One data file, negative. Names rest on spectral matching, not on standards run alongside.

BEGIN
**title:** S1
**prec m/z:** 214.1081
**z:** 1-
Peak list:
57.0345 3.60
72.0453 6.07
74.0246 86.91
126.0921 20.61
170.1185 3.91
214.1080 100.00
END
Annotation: Ion C10H16NO4-, likely [M-H]- of C10H17NO4; structure open. Estimated probability 0.98. RT 202 s. CE 30.
Assigned peaks: 57.0345 C3H5O- (loss of C7H11NO3) | 72.0453 C3H6NO- (loss of C7H10O3) | 74.0246 C2H4NO2- (loss of C8H12O2) | 126.0921 C7H12NO- (loss of C3H4O3) | 170.1185 C9H16NO2- (loss of CO2) | 214.1080 C10H16NO4- precursor

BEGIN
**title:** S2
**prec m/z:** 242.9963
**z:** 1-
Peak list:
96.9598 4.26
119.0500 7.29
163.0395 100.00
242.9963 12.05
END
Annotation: Ion C9H7O6S-, likely [M-H]- of C9H8O6S; structure open. Estimated probability 0.99. RT 202 s. CE 30.
Assigned peaks: 96.9598 HO4S- (loss of C9H6O2) | 119.0500 C8H7O- (loss of CO5S) | 163.0395 C9H7O3- (loss of SO3) | 242.9963 C9H7O6S- precursor

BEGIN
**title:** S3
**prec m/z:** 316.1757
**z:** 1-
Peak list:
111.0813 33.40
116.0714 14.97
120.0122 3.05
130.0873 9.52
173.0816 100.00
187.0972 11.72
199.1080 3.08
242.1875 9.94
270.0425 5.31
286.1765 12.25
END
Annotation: Ion C15H26NO6-, likely [M-H]- of C15H27NO6; structure open. Estimated probability 0.97. RT 202 s. CE 30.
Assigned peaks: 111.0813 C7H11O- | 116.0714 C5H10NO2- | 130.0873 C6H12NO2- (loss of C9H14O4) | 173.0816 C8H13O4- (loss of C7H13NO2) | 187.0972 C9H15O4- (loss of C6H11NO2)

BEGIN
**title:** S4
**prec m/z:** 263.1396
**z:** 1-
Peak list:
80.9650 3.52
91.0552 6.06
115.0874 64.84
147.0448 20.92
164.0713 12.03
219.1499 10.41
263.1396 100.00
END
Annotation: [M-H]- of Valylphenylalanine (C14H20N2O3); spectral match. CC(C)C(N)C(=O)NC(Cc1ccccc1)C(=O)O. RT 203 s. CE 30.
Assigned peaks: 91.0552 C7H7- (piece *Cc1ccccc1) | 115.0874 C5H11N2O- (piece *NC(=O)C(N)C(C)C) | 147.0448 C9H7O2- (piece *C(Cc1ccccc1)C(=O)O) | 164.0713 C9H10NO2- (piece *NC(Cc1ccccc1)C(=O)O) | 219.1499 C13H19N2O- (loss of CO2) | 263.1396 C14H19N2O3- precursor

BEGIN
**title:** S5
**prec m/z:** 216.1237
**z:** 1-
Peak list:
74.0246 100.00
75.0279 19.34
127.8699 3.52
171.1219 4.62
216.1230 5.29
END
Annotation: Ion formula C10H18NO4-; adduct and structure open. Estimated probability 1.00. RT 203 s. CE 30.
Assigned peaks: 74.0246 C2H4NO2- (loss of C8H14O2) | 216.1230 C10H18NO4- precursor

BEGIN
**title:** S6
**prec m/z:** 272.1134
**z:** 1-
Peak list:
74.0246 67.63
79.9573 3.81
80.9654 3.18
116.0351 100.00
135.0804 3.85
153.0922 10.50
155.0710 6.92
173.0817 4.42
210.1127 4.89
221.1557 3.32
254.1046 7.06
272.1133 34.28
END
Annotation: Ion C12H18NO6-, likely [M-H]- of C12H19NO6; structure open. Estimated probability 0.99. RT 203 s. CE 30.
Assigned peaks: 74.0246 C2H4NO2- (loss of C10H14O4) | 116.0351 C4H6NO3- (loss of C8H12O3) | 153.0922 C9H13O2- (loss of C3H5NO4) | 155.0710 C8H11O3- (loss of C4H7NO3) | 173.0817 C8H13O4- (loss of C4H5NO2) | 210.1127 C11H16NO3- (loss of CH2O3) | 272.1133 C12H18NO6- precursor

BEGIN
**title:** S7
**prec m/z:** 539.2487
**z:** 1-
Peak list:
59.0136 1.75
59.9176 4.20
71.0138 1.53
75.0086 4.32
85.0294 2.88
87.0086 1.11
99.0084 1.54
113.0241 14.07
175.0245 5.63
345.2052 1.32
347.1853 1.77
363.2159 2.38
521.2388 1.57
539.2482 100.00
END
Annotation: Ion C27H39O11-, likely [M-H]- of C27H40O11; structure open. Estimated probability 0.81. RT 204 s. CE 30.
Assigned peaks: 59.0136 C2H3O2- | 71.0138 C3H3O2- | 75.0086 C2H3O3- | 85.0294 C4H5O2- | 87.0086 C3H3O3- | 99.0084 C4H3O3- | 113.0241 C5H5O3- | 175.0245 C6H7O6- | 347.1853 C20H27O5- (loss of C7H12O6) | 363.2159 C21H31O5- (loss of C6H8O6) | 521.2388 C27H37O10- (loss of H2O) | 539.2482 C27H39O11- precursor

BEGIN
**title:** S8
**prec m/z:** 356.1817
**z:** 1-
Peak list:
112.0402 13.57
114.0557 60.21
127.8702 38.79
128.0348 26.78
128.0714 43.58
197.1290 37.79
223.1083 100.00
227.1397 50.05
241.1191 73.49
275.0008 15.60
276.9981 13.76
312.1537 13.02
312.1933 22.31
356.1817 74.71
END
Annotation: Ion C16H26N3O6-, likely [M-H]- of C16H27N3O6; structure open. Estimated probability 0.97. RT 204 s. CE 30.
Ranked candidates for C16H27N3O6 [M-H]-: Glu-Leu-Pro, CC(C)CC(NC(=O)C(N)CCC(=O)O)C(=O)N1CCCC1C(=O)O 0.09 | Glu-Ile-Pro, CCC(C)C(NC(=O)C(N)CCC(=O)O)C(=O)N1CCCC1C(=O)O 0.06 | not listed 0.85
Assigned peaks: 112.0402 C5H6NO2- | 114.0557 C5H8NO2- | 128.0348 C5H6NO3- | 128.0714 C6H10NO2- | 197.1290 C10H17N2O2- (loss of C6H9NO4) | 223.1083 C11H15N2O3- (loss of C5H11NO3) | 227.1397 C11H19N2O3- (loss of C5H7NO3) | 241.1191 C11H17N2O4- (loss of C5H9NO2) | 356.1817 C16H26N3O6- precursor

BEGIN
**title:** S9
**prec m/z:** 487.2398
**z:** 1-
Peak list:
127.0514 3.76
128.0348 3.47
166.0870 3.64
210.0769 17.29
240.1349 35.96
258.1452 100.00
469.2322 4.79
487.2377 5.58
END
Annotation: Ion C21H35N4O9-, likely [M-H]- of C21H36N4O9; structure open. Estimated probability 0.99. RT 205 s. CE 30.
Assigned peaks: 210.0769 C10H12NO4- | 240.1349 C11H18N3O3- | 258.1452 C11H20N3O4- | 487.2377 C21H35N4O9- precursor

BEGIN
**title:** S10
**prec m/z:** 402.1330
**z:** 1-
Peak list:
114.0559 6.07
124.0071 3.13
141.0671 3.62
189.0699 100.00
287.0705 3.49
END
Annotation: Ion C16H24N3O7S-, likely [M-H]- of C16H25N3O7S; structure open. Estimated probability 0.99. RT 205 s. CE 30.
Ranked candidates for C16H25N3O7S [M-H]-: CSCCC(NC(C)=O)C(=O)NC(CC(=O)O)C(=O)N1CCCC1C(=O)O (in silico) 0.23 | not listed 0.77
Assigned peaks: 114.0559 C5H8NO2-

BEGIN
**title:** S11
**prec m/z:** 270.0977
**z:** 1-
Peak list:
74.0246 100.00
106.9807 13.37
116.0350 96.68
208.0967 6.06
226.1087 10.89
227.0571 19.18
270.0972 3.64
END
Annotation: Ion C12H16NO6-, likely [M-H]- of C12H17NO6; structure open. Estimated probability 0.98. RT 206 s. CE 30.
Assigned peaks: 74.0246 C2H4NO2- (loss of C10H12O4) | 116.0350 C4H6NO3- (loss of C8H10O3) | 208.0967 C11H14NO3- (loss of CH2O3) | 226.1087 C11H16NO4- (loss of CO2) | 270.0972 C12H16NO6- precursor

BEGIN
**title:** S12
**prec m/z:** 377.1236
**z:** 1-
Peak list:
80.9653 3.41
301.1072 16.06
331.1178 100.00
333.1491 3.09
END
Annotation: Ion formula C19H21O8-; adduct and structure open. Estimated probability 1.00. RT 207 s. CE 30.
Assigned peaks: 301.1072 C17H17O5- (loss of C2H4O3) | 331.1178 C18H19O6- (loss of CH2O2)

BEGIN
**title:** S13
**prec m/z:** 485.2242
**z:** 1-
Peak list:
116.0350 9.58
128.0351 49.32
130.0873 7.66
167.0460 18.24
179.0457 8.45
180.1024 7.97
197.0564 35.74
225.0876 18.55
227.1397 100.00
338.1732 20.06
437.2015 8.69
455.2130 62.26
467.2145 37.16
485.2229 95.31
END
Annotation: Ion C21H33N4O9-, likely [M-H]- of C21H34N4O9; structure open. Estimated probability 0.99. RT 207 s. CE 30.
Assigned peaks: 116.0350 C4H6NO3- | 128.0351 C5H6NO3- | 130.0873 C6H12NO2- | 167.0460 C7H7N2O3- | 179.0457 C8H7N2O3- | 180.1024 C10H14NO2- | 197.0564 C8H9N2O4- | 225.0876 C10H13N2O4- | 227.1397 C11H19N2O3- | 455.2130 C20H31N4O8- (loss of CH2O) | 467.2145 C21H31N4O8- (loss of H2O) | 485.2229 C21H33N4O9- precursor

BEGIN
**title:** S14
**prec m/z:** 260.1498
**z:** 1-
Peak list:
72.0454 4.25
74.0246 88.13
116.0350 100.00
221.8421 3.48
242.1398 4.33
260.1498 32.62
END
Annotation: Ion C12H22NO5-, likely [M-H]- of C12H23NO5; structure open. Class: Carboxylic acids and derivatives. Estimated probability 0.99. RT 207 s. CE 30.
Assigned peaks: 72.0454 C3H6NO- (loss of C9H16O4) | 74.0246 C2H4NO2- (loss of C10H18O3) | 116.0350 C4H6NO3- (loss of C8H16O2) | 242.1398 C12H20NO4- (loss of H2O) | 260.1498 C12H22NO5- precursor

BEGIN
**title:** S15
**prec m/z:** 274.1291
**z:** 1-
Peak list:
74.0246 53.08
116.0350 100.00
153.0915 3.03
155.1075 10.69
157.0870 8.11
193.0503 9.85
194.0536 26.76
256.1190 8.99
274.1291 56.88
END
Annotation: Ion C12H20NO6-, likely [M-H]- of C12H21NO6; structure open. Estimated probability 1.00. RT 207 s. CE 30.
Ranked candidates for C12H21NO6 [M-H]-: O=C(O)CCCCCCC(O)CC(=O)NCC(=O)O (in silico) 0.18 | not listed 0.82
Assigned peaks: 74.0246 C2H4NO2- | 116.0350 C4H6NO3- (loss of C8H14O3) | 155.1075 C9H15O2- (loss of C3H5NO4) | 157.0870 C8H13O3- (loss of C4H7NO3) | 193.0503 C10H9O4- (loss of C2H11NO2) | 256.1190 C12H18NO5- (loss of H2O) | 274.1291 C12H20NO6- precursor

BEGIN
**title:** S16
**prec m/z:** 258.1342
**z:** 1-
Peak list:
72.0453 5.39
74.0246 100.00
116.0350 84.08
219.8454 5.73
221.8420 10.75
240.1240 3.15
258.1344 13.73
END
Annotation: Ion C12H20NO5-, likely [M-H]- of C12H21NO5; structure open. Class: Carboxylic acids and derivatives. Estimated probability 0.99. RT 208 s. CE 30.
Assigned peaks: 72.0453 C3H6NO- (loss of C9H14O4) | 74.0246 C2H4NO2- (loss of C10H16O3) | 116.0350 C4H6NO3- (loss of C8H14O2) | 258.1344 C12H20NO5- precursor

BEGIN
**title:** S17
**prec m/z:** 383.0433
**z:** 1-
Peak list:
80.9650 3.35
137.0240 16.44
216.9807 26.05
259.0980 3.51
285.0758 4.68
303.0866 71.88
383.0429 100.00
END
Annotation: Ion C16H15O9S-, likely [M-H]- of C16H16O9S; structure open. Class: Flavonoids. Estimated probability 0.99. RT 209 s. CE 30.
Assigned peaks: 80.9650 HO3S- | 137.0240 C7H5O3- | 216.9807 C7H5O6S- (loss of C9H10O3) | 259.0980 C15H15O4- (loss of CO5S) | 285.0758 C16H13O5- (loss of H2O4S) | 303.0866 C16H15O6- (loss of SO3) | 383.0429 C16H15O9S- precursor

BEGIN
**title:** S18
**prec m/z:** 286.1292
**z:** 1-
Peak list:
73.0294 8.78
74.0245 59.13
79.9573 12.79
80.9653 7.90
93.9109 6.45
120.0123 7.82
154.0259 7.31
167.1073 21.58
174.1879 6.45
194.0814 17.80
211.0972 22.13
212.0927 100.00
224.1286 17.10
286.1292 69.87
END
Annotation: Ion formula C13H20NO6-; adduct and structure open. Estimated probability 1.00. RT 210 s. CE 30.
Assigned peaks: 73.0294 C3H5O2- | 74.0245 C2H4NO2- | 167.1073 C10H15O2- (loss of C3H5NO4) | 194.0814 C10H12NO3- (loss of C3H8O3) | 211.0972 C11H15O4- (loss of C2H5NO2) | 212.0927 C10H14NO4- (loss of C3H6O2) | 224.1286 C12H18NO3- (loss of CH2O3) | 286.1292 C13H20NO6- precursor

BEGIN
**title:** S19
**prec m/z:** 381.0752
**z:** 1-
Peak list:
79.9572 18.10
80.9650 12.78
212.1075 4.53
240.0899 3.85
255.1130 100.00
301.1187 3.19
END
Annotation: Ion C16H17N2O7S-; neutral C16H18N2O7S, RDBE 9; structure open. RT 210 s. CE 30.
Assigned peaks: 80.9650 HO3S- | 212.1075 C14H14NO- (loss of C2H3NO6S) | 255.1130 C15H15N2O2- (loss of CH2O5S)

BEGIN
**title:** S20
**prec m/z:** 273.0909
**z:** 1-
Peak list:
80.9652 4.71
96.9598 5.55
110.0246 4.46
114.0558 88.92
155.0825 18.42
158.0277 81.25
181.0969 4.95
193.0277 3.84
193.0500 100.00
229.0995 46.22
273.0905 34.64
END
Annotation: Ion formula probably C11H17N2O4S-. Estimated probability 0.51. RT 211 s. CE 30.
Assigned peaks: 80.9652 HO3S- (loss of C11H16N2O) | 96.9598 HO4S- (loss of C11H16N2) | 110.0246 C5H4NO2- (loss of C6H13NO2S) | 114.0558 C5H8NO2- (loss of C6H9NO2S) | 155.0825 C7H11N2O2- (loss of C4H6O2S) | 158.0277 C6H8NO2S- (loss of C5H9NO2) | 181.0969 C9H13N2O2- (loss of C2H4O2S) | 193.0500 C10H9O4- (loss of CH8N2S) | 273.0905 C11H17N2O4S- precursor

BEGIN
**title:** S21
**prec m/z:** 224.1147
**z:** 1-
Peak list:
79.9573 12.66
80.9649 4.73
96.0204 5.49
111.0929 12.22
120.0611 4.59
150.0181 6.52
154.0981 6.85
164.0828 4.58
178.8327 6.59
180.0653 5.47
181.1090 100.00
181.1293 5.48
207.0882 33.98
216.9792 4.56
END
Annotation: Ion C9H14N5O2-, likely [M-H]- of C9H15N5O2; structure open. Estimated probability 0.97. RT 212 s. CE 30.
Assigned peaks: 96.0204 C3H2N3O- (loss of C6H12N2O) | 111.0929 C6H11N2- (loss of C3H3N3O2) | 154.0981 C7H12N3O- (loss of C2H2N2O) | 164.0828 C8H10N3O- (loss of CH4N2O) | 181.1090 C8H13N4O- (loss of HNCO) | 207.0882 C9H11N4O2- (loss of NH3)

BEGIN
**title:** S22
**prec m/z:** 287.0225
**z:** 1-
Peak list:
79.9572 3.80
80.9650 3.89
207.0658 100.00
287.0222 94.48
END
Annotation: Ion C11H11O7S-, likely [M-H]- of C11H12O7S; structure open. Estimated probability 1.00. RT 213 s. CE 30.
Ranked candidates for C11H12O7S [M-H]-: O=C1CCC(Cc2ccc(OS(=O)(=O)O)c(O)c2)O1 0.22 | O=C1CCC(Cc2ccc(O)c(OS(=O)(=O)O)c2)O1 0.12 | not listed 0.66
Assigned peaks: 207.0658 C11H11O4- (loss of SO3) | 287.0222 C11H11O7S- precursor

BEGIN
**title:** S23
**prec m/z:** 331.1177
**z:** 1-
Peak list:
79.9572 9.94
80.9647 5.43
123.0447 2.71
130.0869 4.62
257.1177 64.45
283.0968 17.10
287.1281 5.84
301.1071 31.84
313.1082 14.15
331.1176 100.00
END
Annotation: Ion C18H19O6-, likely [M-H]- of C18H20O6; structure open. Estimated probability 0.99. RT 213 s. CE 30.
Assigned peaks: 123.0447 C7H7O2- | 257.1177 C16H17O3- (loss of C2H2O3) | 283.0968 C17H15O4- (loss of CH4O2) | 287.1281 C17H19O4- (loss of CO2) | 301.1071 C17H17O5- (loss of CH2O) | 313.1082 C18H17O5- (loss of H2O) | 331.1176 C18H19O6- precursor

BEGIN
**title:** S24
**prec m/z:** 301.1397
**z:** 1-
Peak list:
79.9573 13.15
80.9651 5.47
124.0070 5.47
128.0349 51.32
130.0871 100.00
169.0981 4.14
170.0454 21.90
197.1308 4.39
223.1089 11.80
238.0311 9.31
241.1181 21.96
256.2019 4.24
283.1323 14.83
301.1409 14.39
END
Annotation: Ion formula C13H21N2O6-; adduct and structure open. Estimated probability 1.00. RT 214 s. CE 30.
Assigned peaks: 128.0349 C5H6NO3- (loss of C8H15NO3) | 130.0871 C6H12NO2- (loss of C7H9NO4) | 169.0981 C8H13N2O2- (loss of C5H8O4) | 170.0454 C7H8NO4- (loss of C6H13NO2) | 223.1089 C11H15N2O3- (loss of C2H6O3) | 241.1181 C11H17N2O4- (loss of C2H4O2) | 301.1409 C13H21N2O6- precursor

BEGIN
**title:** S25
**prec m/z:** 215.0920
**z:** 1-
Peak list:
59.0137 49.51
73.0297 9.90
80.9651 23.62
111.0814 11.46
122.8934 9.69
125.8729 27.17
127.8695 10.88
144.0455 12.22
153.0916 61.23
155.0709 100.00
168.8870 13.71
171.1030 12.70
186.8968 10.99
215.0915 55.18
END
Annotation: Ion formula C10H15O5-; adduct and structure open. Estimated probability 1.00. RT 214 s. CE 30.
Assigned peaks: 59.0137 C2H3O2- (loss of C8H12O3) | 73.0297 C3H5O2- (loss of C7H10O3) | 111.0814 C7H11O- (loss of C3H4O4) | 153.0916 C9H13O2- (loss of CH2O3) | 155.0709 C8H11O3- (loss of C2H4O2) | 171.1030 C9H15O3- (loss of CO2) | 215.0915 C10H15O5- precursor

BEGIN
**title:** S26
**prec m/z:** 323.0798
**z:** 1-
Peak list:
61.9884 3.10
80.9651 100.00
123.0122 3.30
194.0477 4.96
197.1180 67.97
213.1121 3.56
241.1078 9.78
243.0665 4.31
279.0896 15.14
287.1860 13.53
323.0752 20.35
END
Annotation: Ion C12H19O8S-, likely [M-H]- of C12H20O8S; structure open. Estimated probability 0.96. RT 216 s. CE 30.
Assigned peaks: 80.9651 HO3S- | 197.1180 C11H17O3- (loss of CH2O5S) | 241.1078 C12H17O5- (loss of H2O3S) | 279.0896 C11H19O6S- (loss of CO2)

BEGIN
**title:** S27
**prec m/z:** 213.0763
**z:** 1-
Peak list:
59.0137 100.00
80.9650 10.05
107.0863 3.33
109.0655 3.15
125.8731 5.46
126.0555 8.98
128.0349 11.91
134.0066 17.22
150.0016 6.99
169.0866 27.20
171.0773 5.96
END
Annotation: Ion C10H13O5-, likely [M-H]- of C10H14O5; structure open. Estimated probability 0.96. RT 216 s. CE 30.
Assigned peaks: 59.0137 C2H3O2- (loss of C8H10O3) | 169.0866 C9H13O3- (loss of CO2)

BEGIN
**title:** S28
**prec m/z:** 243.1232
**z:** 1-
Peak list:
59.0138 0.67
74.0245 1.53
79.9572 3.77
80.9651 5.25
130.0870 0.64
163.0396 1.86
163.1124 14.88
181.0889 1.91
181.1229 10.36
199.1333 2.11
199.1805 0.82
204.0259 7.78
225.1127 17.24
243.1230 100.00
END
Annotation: Ion C12H19O5-, likely [M-H]- of C12H20O5; structure open. Estimated probability 0.99. RT 217 s. CE 30.
Assigned peaks: 163.0396 C9H7O3- (loss of C3H12O2) | 163.1124 C11H15O- (loss of CH4O4) | 181.1229 C11H17O2- (loss of CH2O3) | 199.1333 C11H19O3- (loss of CO2) | 225.1127 C12H17O4- (loss of H2O) | 243.1230 C12H19O5- precursor

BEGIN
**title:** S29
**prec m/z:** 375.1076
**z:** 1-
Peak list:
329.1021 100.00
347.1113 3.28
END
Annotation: Ion formula C19H19O8-; adduct and structure open. Estimated probability 0.96. RT 218 s. CE 30.
Assigned peaks: 329.1021 C18H17O6- (loss of CH2O2)

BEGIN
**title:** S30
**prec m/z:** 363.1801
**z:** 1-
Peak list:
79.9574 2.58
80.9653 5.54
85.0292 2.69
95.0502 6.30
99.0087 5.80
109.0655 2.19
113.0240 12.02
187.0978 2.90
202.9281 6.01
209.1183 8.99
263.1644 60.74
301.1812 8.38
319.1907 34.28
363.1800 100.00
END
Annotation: Ion C20H27O6-, likely [M-H]- of C20H28O6; structure open. Estimated probability 0.96. RT 218 s. CE 30.
Assigned peaks: 85.0292 C4H5O2- | 95.0502 C6H7O- | 99.0087 C4H3O3- | 113.0240 C5H5O3- | 187.0978 C9H15O4- (loss of C11H12O2) | 209.1183 C12H17O3- (loss of C8H10O3) | 263.1644 C16H23O3- (loss of C4H4O3) | 301.1812 C19H25O3- (loss of CH2O3) | 319.1907 C19H27O4- (loss of CO2) | 363.1800 C20H27O6- precursor

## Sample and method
Species: Mus musculus
MS platform: Thermo Orbitrap Exploris 120
Study design: Young mice were gavaged with sodium fluoride at low or high dose or with saline for 8 weeks to test how fluoride affects the intestinal barrier and gut microbiota. Ileal contents were profiled by untargeted metabolomics to link metabolite changes to barrier and cytoskeleton effects.
Run details: extract: 80% methanol-water; dose: 12 mg/kg; material: ileal contents; treatment: sodium fluoride (gavage); strain: C57BL/6J; time: 8 weeks
Title: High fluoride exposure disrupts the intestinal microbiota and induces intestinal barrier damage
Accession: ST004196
